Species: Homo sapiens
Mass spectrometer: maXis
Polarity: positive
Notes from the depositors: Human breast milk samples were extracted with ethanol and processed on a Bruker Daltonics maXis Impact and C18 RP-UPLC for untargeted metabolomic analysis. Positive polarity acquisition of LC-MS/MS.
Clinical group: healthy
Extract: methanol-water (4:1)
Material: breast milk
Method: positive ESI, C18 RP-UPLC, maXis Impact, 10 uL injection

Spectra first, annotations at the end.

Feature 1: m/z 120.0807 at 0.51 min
LARGE (30-100%): m/z 91.0535 [C7H7+ (CH3N lost)]	103.0534 [C8H7+ (NH3 lost)]
MEDIUM (10-30%): m/z 102.0450	104.0561	118.0635	120.0788
SMALL (0-10%): m/z 77.0404	91.0768	92.0624
Feature 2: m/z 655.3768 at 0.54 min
LARGE (30-100%): m/z 226.1182	244.1659 [C11H22N3O3+]	469.2759 [C21H37N6O6+]	655.3759 [C29H51N8O9+ precursor]
MEDIUM (10-30%): m/z 198.1236 [C9H16N3O2+]	226.1530 [C9H18N6O+•]	245.1680	470.2788
SMALL (0-10%): m/z 115.0867 [C5H11N2O+]	147.1119 [C6H15N2O2+]	159.1128 [C7H15N2O2+]	166.0859 [C9H12NO2+]	227.1218	354.2119	355.1975	372.2217	434.2387
Feature 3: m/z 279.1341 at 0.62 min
LARGE (30-100%): m/z 119.0492 [C8H7O+]	136.0756 [C8H10NO+]
MEDIUM (10-30%): m/z 91.0548 [C7H7+]	116.0703 [C5H10NO2+]
SMALL (0-10%): m/z 107.0500	137.0781

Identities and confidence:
1 (120.0807): Composition C8H10N+; not identified further.
2 (655.3768): C29H51N8O9+; most likely C29H50N8O9 as [M+H]+. No structure assigned. Class: Carboxylic acids and derivatives.
3 (279.1341): C14H18N2O4, [M+H]+: tyrosyl-proline or an isomer (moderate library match). Oc1ccc(CC(N)C(=O)N2CCCC2C(=O)O)cc1. Class: Organic acids and derivatives > Carboxylic acids and derivatives.
